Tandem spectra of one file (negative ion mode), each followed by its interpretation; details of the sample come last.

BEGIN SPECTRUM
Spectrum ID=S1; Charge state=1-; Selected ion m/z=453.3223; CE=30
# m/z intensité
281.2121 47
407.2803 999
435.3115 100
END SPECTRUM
Likely formula C26H46O6 ([M-H]-, ion C26H45O6-). Retention time: 85 s.
Assigned peaks: m/z 435.3115 C26H43O5- (H2O lost); m/z 407.2803 C24H39O5- (C2H6O lost); m/z 281.2121 C17H29O3-

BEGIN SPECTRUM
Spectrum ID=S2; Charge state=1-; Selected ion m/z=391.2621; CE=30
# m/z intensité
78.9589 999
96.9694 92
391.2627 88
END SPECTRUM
Ion formula C20H40O5P-; adduct and structure open. Retention time: 88 s.
Assigned peaks: m/z 391.2627 C20H40O5P- (precursor); m/z 96.9694 H2O4P-; m/z 78.9589 O3P-
Structure candidates for C20H41O5P [M-H]-, most likely first: 2-[(Z)-octadec-9-enoxy]ethyl dihydrogen phosphate, CCCCCCCCC=CCCCCCCCCOCCOP(=O)(O)O, p=0.14; (5-pentadecyloxolan-2-yl)methyl dihydrogen phosphate, CCCCCCCCCCCCCCCC1CCC(COP(=O)(O)O)O1, p=0.07; CCCCCCCCCCCCCC=CC(O)C(C)(C)COP(=O)(O)O, p=0.05; 2-[(Z)-octadec-9-en-2-yl]oxyethyl dihydrogen phosphate, CCCCCCCCC=CCCCCCCC(C)OCCOP(=O)(O)O, p=0.03; not listed, p=0.71

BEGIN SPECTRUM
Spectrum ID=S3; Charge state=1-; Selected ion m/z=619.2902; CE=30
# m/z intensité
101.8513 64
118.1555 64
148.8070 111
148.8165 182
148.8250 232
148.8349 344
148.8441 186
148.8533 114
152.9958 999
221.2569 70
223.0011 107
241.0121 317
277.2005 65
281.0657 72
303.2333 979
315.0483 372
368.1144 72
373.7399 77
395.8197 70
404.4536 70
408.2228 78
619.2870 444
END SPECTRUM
Level 3: LPI 20:4 | C29H49O12P | [M-H]-. Double-bond position and branching are not determined. Retention time: 93 s.
Assigned peaks: m/z 619.2870 C29H48O12P- (precursor); m/z 315.0483 C9H16O10P-; m/z 303.2333 C20H31O2-; m/z 277.2005 C14H29O5-; m/z 241.0121 C6H10O8P-; m/z 223.0011 C6H8O7P-; m/z 152.9958 C3H6O5P-

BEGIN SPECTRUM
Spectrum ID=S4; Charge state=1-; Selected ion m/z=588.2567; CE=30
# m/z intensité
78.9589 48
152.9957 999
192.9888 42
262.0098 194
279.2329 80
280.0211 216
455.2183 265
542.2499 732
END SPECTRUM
Ion formula C25H44NNaO11P-; adduct and structure open. Likely class: Glycerophospholipids. Another ion of the same compound would help confirm this. Retention time: 106 s.
Assigned peaks: m/z 542.2499 C24H42NNaO9P- (CH2O2 lost); m/z 279.2329 C18H31O2-; m/z 262.0098 C6H10NNaO7P-; m/z 192.9888 C3H7NaO6P-; m/z 78.9589 O3P-

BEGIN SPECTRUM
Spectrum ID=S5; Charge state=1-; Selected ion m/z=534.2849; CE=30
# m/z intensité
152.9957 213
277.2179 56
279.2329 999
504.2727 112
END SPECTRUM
Ion formula C23H46NNaO9P-; adduct and structure open. Another ion of the same compound would help confirm this. Retention time: 109 s.
Assigned peaks: m/z 504.2727 C22H44NNaO8P- (CH2O lost); m/z 279.2329 C18H31O2-; m/z 277.2179 C18H29O2-

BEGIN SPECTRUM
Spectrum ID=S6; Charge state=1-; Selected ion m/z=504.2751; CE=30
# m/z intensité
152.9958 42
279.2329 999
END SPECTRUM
Likely formula C24H44NO8P ([M-H]-, ion C24H43NO8P-). Likely class: Glycerophospholipids. Retention time: 113 s.
Assigned peaks: m/z 279.2329 C18H31O2-; m/z 152.9958 C3H6O5P-
Structure candidates for C24H44NO8P [M-H]-, most likely first: CCCCCC=CCC=CCCCCCCCC(=O)OCC(O)COP(=O)(O)OCCNC=O (in silico), p=0.18; CCCCC=CCC=CCCCCCCCC(=O)NCCOP(=O)(O)OCC(O)COC(C)=O, p=0.06; not listed, p=0.76

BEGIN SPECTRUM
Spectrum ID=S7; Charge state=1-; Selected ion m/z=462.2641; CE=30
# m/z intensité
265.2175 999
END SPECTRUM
[M-H]- of LPE 17:2, C22H42NO7P (rule-based lipid annotation). The chain is known only by its carbons and double bonds. Retention time: 115 s.
Assigned peaks: m/z 265.2175 C17H29O2-

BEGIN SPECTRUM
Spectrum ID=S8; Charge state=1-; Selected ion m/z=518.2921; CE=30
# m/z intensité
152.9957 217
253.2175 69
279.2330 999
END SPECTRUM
Likely formula C25H46NO8P ([M-H]-, ion C25H45NO8P-). Likely class: Glycerophospholipids. Retention time: 116 s.
Assigned peaks: m/z 279.2330 C18H31O2-; m/z 253.2175 C16H29O2-; m/z 152.9957 C3H6O5P-
Structure candidates for C25H46NO8P [M-H]-, most likely first: CCCCCC=CCC=CCCCCCCCC(=O)OCC(O)COP(=O)(O)OCCNC(C)=O, p=0.42; CCCCCC=CCC=CCCCCCCCC(=O)OC(CO)COP(=O)(O)OCCNC(C)=O (in silico), p=0.04; not listed, p=0.54

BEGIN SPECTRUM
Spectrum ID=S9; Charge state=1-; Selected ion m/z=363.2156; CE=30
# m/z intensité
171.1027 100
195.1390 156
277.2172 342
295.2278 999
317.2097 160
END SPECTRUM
Ion formula C19H32NaO5-; adduct and structure open. Likely class: Fatty Acyls. Another ion of the same compound would help confirm this. Retention time: 122 s.
Assigned peaks: m/z 317.2097 C18H30NaO3- (CH2O2 lost); m/z 295.2278 C18H31O3- (CHNaO2 lost); m/z 277.2172 C18H29O2- (CH3NaO3 lost); m/z 195.1390 C12H19O2-; m/z 171.1027 C9H15O3-

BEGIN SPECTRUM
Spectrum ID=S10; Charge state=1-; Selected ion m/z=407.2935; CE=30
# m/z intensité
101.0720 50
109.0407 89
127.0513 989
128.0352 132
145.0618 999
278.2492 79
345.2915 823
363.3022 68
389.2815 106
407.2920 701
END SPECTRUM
Ion formula C23H39N2O4-; adduct and structure open. Likely class: Carboxylic acids and derivatives. Retention time: 156 s.
Assigned peaks: m/z 407.2920 C23H39N2O4- (precursor); m/z 389.2815 C23H37N2O3- (H2O lost); m/z 363.3022 C22H39N2O2- (CO2 lost); m/z 345.2915 C22H37N2O- (CH2O3 lost); m/z 278.2492 C18H32NO-; m/z 145.0618 C5H9N2O3-; m/z 128.0352 C5H6NO3-; m/z 127.0513 C5H7N2O2-; m/z 109.0407 C5H5N2O-; m/z 101.0720 C4H9N2O-

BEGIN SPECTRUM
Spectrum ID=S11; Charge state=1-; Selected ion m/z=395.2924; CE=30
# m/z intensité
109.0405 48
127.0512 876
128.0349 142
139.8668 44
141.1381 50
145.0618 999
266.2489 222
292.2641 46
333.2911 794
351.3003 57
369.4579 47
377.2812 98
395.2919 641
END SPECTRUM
Likely formula C22H40N2O4 ([M-H]-, ion C22H39N2O4-). Likely class: Carboxylic acids and derivatives. Retention time: 164 s.
Assigned peaks: m/z 395.2919 C22H39N2O4- (precursor); m/z 377.2812 C22H37N2O3- (H2O lost); m/z 351.3003 C21H39N2O2- (CO2 lost); m/z 333.2911 C21H37N2O- (CH2O3 lost); m/z 292.2641 C19H34NO-; m/z 266.2489 C17H32NO-; m/z 145.0618 C5H9N2O3-; m/z 128.0349 C5H6NO3-; m/z 127.0512 C5H7N2O2-; m/z 109.0405 C5H5N2O-

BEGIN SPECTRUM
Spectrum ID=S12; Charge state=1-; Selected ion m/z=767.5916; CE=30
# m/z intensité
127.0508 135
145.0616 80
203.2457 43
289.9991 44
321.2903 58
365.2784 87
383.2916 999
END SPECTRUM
Ion formula C42H79N4O8-; adduct and structure open. Likely class: Carboxylic acids and derivatives. Another ion of the same compound would help confirm this. Retention time: 191 s.
Assigned peaks: m/z 383.2916 C21H39N2O4-; m/z 321.2903 C20H37N2O-; m/z 145.0616 C5H9N2O3-; m/z 127.0508 C5H7N2O2-

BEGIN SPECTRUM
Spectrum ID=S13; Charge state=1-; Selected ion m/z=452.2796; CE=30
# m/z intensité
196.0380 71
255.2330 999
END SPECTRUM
Lipid: LPE 16:0 (C21H44NO7P, [M-H]-). Retention time: 197 s.
Assigned peaks: m/z 255.2330 C16H31O2-; m/z 196.0380 C5H11NO5P-

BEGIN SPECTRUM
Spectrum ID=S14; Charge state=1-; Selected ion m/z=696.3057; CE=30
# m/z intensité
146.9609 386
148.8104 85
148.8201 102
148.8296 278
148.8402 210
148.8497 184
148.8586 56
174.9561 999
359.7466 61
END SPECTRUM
Not annotated. Retention time: 224 s.

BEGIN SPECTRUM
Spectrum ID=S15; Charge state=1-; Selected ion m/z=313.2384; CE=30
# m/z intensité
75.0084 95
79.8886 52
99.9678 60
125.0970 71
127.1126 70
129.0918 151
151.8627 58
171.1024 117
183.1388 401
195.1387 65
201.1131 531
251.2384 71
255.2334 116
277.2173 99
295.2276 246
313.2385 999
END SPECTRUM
Likely formula C18H34O4 ([M-H]-, ion C18H33O4-). Likely class: Fatty Acyls. Retention time: 225 s.
Assigned peaks: m/z 313.2385 C18H33O4- (precursor); m/z 295.2276 C18H31O3- (H2O lost); m/z 277.2173 C18H29O2- (2 H2O lost); m/z 255.2334 C16H31O2- (C2H2O2 lost); m/z 251.2384 C17H31O- (CH2O3 lost); m/z 201.1131 C10H17O4-; m/z 195.1387 C12H19O2-; m/z 183.1388 C11H19O2-; m/z 171.1024 C9H15O3-; m/z 129.0918 C7H13O2-; m/z 127.1126 C8H15O-; m/z 125.0970 C8H13O-; m/z 75.0084 C2H3O3-

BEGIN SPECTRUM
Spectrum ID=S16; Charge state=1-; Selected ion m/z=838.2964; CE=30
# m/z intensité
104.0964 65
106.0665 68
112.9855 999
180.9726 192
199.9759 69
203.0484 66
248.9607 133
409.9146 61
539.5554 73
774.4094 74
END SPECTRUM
Unknown. Retention time: 234 s.

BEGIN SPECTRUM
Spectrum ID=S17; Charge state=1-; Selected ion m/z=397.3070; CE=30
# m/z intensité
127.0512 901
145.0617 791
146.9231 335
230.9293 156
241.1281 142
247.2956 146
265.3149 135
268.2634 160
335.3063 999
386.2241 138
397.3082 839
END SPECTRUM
Ion formula C22H41N2O4-; adduct and structure open. Likely class: Carboxylic acids and derivatives. Retention time: 245 s.
Assigned peaks: m/z 397.3082 C22H41N2O4- (precursor); m/z 335.3063 C21H39N2O- (CH2O3 lost); m/z 268.2634 C17H34NO-; m/z 145.0617 C5H9N2O3-; m/z 127.0512 C5H7N2O2-

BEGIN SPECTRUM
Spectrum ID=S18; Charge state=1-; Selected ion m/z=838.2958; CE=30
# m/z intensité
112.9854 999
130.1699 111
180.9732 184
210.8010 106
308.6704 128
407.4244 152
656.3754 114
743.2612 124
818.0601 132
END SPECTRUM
Not annotated. Retention time: 248 s.

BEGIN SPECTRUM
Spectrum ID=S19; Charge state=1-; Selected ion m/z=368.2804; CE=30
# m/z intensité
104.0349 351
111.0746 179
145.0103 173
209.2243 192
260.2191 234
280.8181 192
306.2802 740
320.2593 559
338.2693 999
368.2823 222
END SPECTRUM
Likely formula C21H39NO4 ([M-H]-, ion C21H38NO4-). Likely class: Carboxylic acids and derivatives. Retention time: 250 s.
Assigned peaks: m/z 368.2823 C21H38NO4- (precursor); m/z 338.2693 C20H36NO3- (CH2O lost); m/z 320.2593 C20H34NO2- (CH4O2 lost); m/z 306.2802 C20H36NO- (CH2O3 lost); m/z 104.0349 C3H6NO3-

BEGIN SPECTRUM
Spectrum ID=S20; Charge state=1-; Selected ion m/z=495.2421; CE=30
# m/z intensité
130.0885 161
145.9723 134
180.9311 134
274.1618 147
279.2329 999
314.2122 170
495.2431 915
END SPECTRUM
No confident match or formula. Retention time: 255 s.

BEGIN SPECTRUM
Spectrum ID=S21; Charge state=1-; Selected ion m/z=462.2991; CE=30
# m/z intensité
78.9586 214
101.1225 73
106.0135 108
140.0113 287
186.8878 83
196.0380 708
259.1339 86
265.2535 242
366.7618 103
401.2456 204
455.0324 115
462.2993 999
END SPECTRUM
Ion formula C23H45NO6P-; adduct and structure open. Likely class: Glycerophospholipids. Retention time: 262 s.
Assigned peaks: m/z 462.2993 C23H45NO6P- (precursor); m/z 401.2456 C21H38O5P- (C2H7NO lost); m/z 265.2535 C18H33O-; m/z 196.0380 C5H11NO5P-; m/z 140.0113 C2H7NO4P-; m/z 78.9586 O3P-

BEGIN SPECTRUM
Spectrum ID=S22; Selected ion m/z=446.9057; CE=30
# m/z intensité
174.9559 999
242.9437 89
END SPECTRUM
No annotation. Retention time: 284 s.

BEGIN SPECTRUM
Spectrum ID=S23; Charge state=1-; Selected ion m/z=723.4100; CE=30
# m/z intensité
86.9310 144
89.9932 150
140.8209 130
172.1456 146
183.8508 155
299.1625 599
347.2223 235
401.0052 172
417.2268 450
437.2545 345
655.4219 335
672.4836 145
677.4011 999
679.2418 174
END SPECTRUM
Ion formula C40H60NaO10-; adduct and structure open. Another ion of the same compound would help confirm this. Retention time: 295 s.
Assigned peaks: m/z 677.4011 C39H58NaO8- (CH2O2 lost); m/z 299.1625 C17H24NaO3-

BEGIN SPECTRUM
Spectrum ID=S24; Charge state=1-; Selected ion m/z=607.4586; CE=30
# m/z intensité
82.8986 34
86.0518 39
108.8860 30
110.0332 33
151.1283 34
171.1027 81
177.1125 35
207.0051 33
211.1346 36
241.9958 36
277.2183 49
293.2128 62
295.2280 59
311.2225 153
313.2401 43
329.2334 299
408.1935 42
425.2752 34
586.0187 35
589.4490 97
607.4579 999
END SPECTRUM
Likely formula C36H64O7 ([M-H]-, ion C36H63O7-). Likely class: Fatty Acyls. Retention time: 307 s.
Assigned peaks: m/z 607.4579 C36H63O7- (precursor); m/z 589.4490 C36H61O6- (H2O lost); m/z 329.2334 C18H33O5-; m/z 313.2401 C18H33O4-; m/z 311.2225 C18H31O4-; m/z 295.2280 C18H31O3-; m/z 293.2128 C18H29O3-; m/z 277.2183 C18H29O2-; m/z 211.1346 C12H19O3-; m/z 171.1027 C9H15O3-

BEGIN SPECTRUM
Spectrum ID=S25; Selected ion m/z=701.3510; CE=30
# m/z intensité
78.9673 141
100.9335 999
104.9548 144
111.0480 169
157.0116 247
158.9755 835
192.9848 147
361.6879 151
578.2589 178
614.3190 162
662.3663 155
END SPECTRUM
Unassigned. Retention time: 405 s.

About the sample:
Species: Helicoverpa armigera
Acquired on: Thermo Fusion Tribrid Orbitrap
Sample: method: negative mode; treatment: artificial diet with rCanPI-7 protease inhibitor; time: late response (48 h); material: whole larvae; medium: artificial diet; sample source: Late
Title: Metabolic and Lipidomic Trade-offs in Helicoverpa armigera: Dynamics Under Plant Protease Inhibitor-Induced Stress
